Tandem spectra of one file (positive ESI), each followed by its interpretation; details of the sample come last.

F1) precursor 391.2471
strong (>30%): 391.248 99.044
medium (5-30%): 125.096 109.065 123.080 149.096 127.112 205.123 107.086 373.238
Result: Composition C23H35O5+; not identified further. Observed at 4.5 min.
Annotated peaks: 99.044: C5H7O2+; 107.086: C8H11+; 109.065: C7H9O+; 123.080: C8H11O+; 125.096: C8H13O+; 127.112: C8H15O+; 149.096: C10H13O+; 205.123: C13H17O2+; 373.238: C23H33O4+; 391.248: precursor

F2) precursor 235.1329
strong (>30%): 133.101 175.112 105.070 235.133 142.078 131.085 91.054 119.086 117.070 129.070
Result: Level 3: related to the [M+H]+ ion of Eremofortin B, CC(C)=C1CC2(C)C(=CC1=O)C1OC1C(O)C2C, with -CH2 (-14.0157 Da). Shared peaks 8, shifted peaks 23. Ion C14H19O3+, neutral C14H18O3. The link is tentative. Observed at 4.5 min.
Annotated peaks: 91.054: C7H7+; 105.070: C8H9+; 117.070: C9H9+; 119.086: C9H11+; 129.070: C10H9+; 131.085: C10H11+; 133.101: C10H13+; 142.078: C11H10+•; 175.112: C12H15O+; 235.133: precursor

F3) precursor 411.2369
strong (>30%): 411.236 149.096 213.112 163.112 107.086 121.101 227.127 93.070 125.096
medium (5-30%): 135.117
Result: Composition C22H35O7+; not identified further. This ion alone may not settle the call. Observed at 4.6 min.
Annotated peaks: 93.070: C7H9+; 107.086: C8H11+; 121.101: C9H13+; 125.096: C8H13O+; 135.117: C10H15+; 149.096: C10H13O+; 163.112: C11H15O+; 213.112: C11H17O4+; 227.127: C12H19O4+; 411.236: precursor

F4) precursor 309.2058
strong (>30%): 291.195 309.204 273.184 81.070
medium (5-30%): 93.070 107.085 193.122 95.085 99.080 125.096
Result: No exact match. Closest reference: FA 18:3;O2 ([M+H-H2O]+ 293.2111), shifted by +15.9949 (+O). 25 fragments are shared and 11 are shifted. Ion formula C18H29O4+. The link is tentative. Observed at 4.7 min.
Annotated peaks: 81.070: C6H9+; 93.070: C7H9+; 95.085: C7H11+; 99.080: C6H11O+; 107.085: C8H11+; 125.096: C8H13O+; 193.122: C12H17O2+; 291.195: C18H27O3+; 309.204: precursor

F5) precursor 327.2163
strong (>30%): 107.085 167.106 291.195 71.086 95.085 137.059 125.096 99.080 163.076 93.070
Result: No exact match. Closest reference: FA 18:3;O2 ([M+H-H2O]+ 293.2111), shifted by +34.0055 (+H2O2). (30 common, 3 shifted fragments) That gives C18H31O5+. The link is tentative. Observed at 4.7 min.
Annotated peaks: 93.070: C7H9+; 95.085: C7H11+; 107.085: C8H11+; 125.096: C8H13O+; 167.106: C10H15O2+

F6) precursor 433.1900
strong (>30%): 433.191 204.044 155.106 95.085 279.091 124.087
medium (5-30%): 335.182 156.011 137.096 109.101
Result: C21H29N4O4S+; most likely C21H28N4O4S as [M+H]+. No structure assigned. Class: Benzene and substituted derivatives. Observed at 4.9 min.
Annotated peaks: 95.085: C7H11+; 109.101: C8H13+; 124.087: C6H10N3+; 137.096: C9H13O+; 155.106: C9H15O2+; 156.011: C6H6NO2S+; 279.091: C12H15N4O2S+; 433.191: precursor

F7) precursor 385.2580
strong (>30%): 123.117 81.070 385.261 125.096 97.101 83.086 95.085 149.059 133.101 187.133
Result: Unknown. Observed at 4.9 min.

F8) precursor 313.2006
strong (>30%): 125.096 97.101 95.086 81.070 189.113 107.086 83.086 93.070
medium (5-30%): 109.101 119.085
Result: Ion formula probably C17H29O5+. Observed at 5.1 min.
Annotated peaks: 81.070: C6H9+; 83.086: C6H11+; 93.070: C7H9+; 95.086: C7H11+; 97.101: C7H13+; 107.086: C8H11+; 109.101: C8H13+; 119.085: C9H11+; 125.096: C8H13O+; 189.113: C9H17O4+

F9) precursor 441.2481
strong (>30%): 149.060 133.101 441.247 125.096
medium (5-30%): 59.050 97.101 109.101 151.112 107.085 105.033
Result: Ion formula probably C23H37O8+. May be an in-source fragment. Observed at 5.1 min.
Annotated peaks: 59.050: C3H7O+; 97.101: C7H13+; 105.033: C7H5O+; 107.085: C8H11+; 109.101: C8H13+; 125.096: C8H13O+; 133.101: C10H13+; 149.060: C9H9O2+; 151.112: C10H15O+; 441.247: precursor

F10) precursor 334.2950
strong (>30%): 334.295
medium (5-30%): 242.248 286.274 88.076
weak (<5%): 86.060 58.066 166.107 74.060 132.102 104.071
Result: Composition C18H40NO4+; not identified further. Class: Organonitrogen compounds. Observed at 5.2 min.
Annotated peaks: 58.066: C3H8N+; 74.060: C3H8NO+; 86.060: C4H8NO+; 88.076: C4H10NO+; 104.071: C4H10NO2+; 132.102: C6H14NO2+; 166.107: C6H16NO4+; 242.248: C15H32NO+; 286.274: C17H36NO2+; 334.295: precursor

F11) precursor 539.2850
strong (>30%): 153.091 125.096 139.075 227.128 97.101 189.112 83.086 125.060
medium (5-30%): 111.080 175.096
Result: Composition C28H43O10+; not identified further. Observed at 5.2 min.
Annotated peaks: 83.086: C6H11+; 97.101: C7H13+; 111.080: C7H11O+; 125.060: C7H9O2+; 125.096: C8H13O+; 139.075: C8H11O2+; 153.091: C9H13O2+; 175.096: C8H15O4+; 189.112: C9H17O4+; 227.128: C12H19O4+

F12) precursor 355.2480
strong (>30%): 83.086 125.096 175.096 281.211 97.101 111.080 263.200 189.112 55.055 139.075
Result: Composition C20H35O5+; not identified further. This ion alone may not settle the call. Observed at 5.3 min.
Annotated peaks: 55.055: C4H7+; 83.086: C6H11+; 97.101: C7H13+; 111.080: C7H11O+; 125.096: C8H13O+; 139.075: C8H11O2+; 175.096: C8H15O4+; 189.112: C9H17O4+; 263.200: C17H27O2+; 281.211: C17H29O3+

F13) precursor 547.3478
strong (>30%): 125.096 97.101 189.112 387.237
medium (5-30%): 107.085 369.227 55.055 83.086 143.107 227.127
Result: C28H51O10+; most likely C28H50O10 as [M+H]+. No structure assigned. Observed at 5.4 min.
Annotated peaks: 55.055: C4H7+; 83.086: C6H11+; 97.101: C7H13+; 107.085: C8H11+; 125.096: C8H13O+; 143.107: C8H15O2+; 189.112: C9H17O4+; 227.127: C12H19O4+; 369.227: C20H33O6+; 387.237: C20H35O7+

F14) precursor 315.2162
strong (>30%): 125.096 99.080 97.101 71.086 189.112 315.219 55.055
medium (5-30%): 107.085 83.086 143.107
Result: Ion formula probably C17H31O5+. Observed at 5.4 min.
Annotated peaks: 55.055: C4H7+; 71.086: C5H11+; 83.086: C6H11+; 97.101: C7H13+; 99.080: C6H11O+; 107.085: C8H11+; 125.096: C8H13O+; 143.107: C8H15O2+; 189.112: C9H17O4+; 315.219: precursor

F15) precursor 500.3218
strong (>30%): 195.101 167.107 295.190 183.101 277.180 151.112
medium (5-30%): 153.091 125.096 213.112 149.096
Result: C26H46NO8+; most likely C26H42O8 as [M+NH4]+. No structure assigned. Observed at 5.5 min.
Annotated peaks: 125.096: C8H13O+; 149.096: C10H13O+; 151.112: C10H15O+; 153.091: C9H13O2+; 167.107: C10H15O2+; 183.101: C10H15O3+; 195.101: C11H15O3+; 213.112: C11H17O4+; 277.180: C17H25O3+; 295.190: C17H27O4+

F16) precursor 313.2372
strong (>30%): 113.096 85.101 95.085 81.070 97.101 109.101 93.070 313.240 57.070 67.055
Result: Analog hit: MG 16:1 | [M+H-H2O]+ | delta +1.9793 | +O -CH2. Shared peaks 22, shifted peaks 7. That gives C18H33O4+. The formula is firmer than the structure. Observed at 5.7 min.
Annotated peaks: 57.070: C4H9+; 67.055: C5H7+; 81.070: C6H9+; 85.101: C6H13+; 93.070: C7H9+; 95.085: C7H11+; 97.101: C7H13+; 109.101: C8H13+; 113.096: C7H13O+; 313.240: precursor

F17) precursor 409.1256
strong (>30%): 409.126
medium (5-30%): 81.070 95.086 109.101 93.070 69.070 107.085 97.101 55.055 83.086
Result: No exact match. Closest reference: [3-(4-hydroxy-3-methoxybenzoyl)-2,3-dimethyloxiran-2-yl]-(4-hydroxy-3-methoxyphenyl)methanone, COc1cc(C(=O)C2(C)OC2(C)C(=O)c2ccc(O)c(OC)c2)ccc1O ([M+Na]+ 395.1101), shifted by +14.0157 (+CH2). (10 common, 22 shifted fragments) So [M+Na]+ of C21H22O7. The link is tentative. Observed at 6.2 min.
Annotated peaks: 55.055: C4H7+; 69.070: C5H9+; 81.070: C6H9+; 83.086: C6H11+; 93.070: C7H9+; 95.086: C7H11+; 97.101: C7H13+; 107.085: C8H11+; 109.101: C8H13+; 409.126: precursor

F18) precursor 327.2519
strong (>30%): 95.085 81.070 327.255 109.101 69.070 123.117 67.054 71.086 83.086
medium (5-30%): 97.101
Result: C19H34O4, [M+H]+: Neodihydroprotolichesterinic acid or an isomer (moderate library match). CC1C(=O)OC(CCCCCCCCCC(C)(C)C)C1C(=O)O The isomer Nephromopsic acid (CCCCCCCCCCCCCC1OC(=O)C(C)C1C(=O)O) fits about as well. Observed at 6.2 min.
Annotated peaks: 67.054: C5H7+; 69.070: C5H9+; 71.086: C5H11+; 81.070: C6H9+; 83.086: C6H11+; 95.085: C7H11+; 97.101: C7H13+; 109.101: C8H13+; 123.117: C9H15+; 327.255: precursor

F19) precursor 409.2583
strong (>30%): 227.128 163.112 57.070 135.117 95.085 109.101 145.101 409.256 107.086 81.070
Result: Ion formula probably C23H37O6+. This ion alone may not settle the call. Observed at 6.4 min.
Annotated peaks: 57.070: C4H9+; 81.070: C6H9+; 95.085: C7H11+; 107.086: C8H11+; 109.101: C8H13+; 135.117: C10H15+; 145.101: C11H13+; 163.112: C11H15O+; 227.128: C12H19O4+; 409.256: precursor

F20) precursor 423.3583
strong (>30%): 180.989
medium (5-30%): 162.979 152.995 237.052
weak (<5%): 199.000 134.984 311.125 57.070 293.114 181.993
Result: Unknown. Observed at 7.3 min.

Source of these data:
Source given for the study: environmental samples
MS platform: Q Exactive
Study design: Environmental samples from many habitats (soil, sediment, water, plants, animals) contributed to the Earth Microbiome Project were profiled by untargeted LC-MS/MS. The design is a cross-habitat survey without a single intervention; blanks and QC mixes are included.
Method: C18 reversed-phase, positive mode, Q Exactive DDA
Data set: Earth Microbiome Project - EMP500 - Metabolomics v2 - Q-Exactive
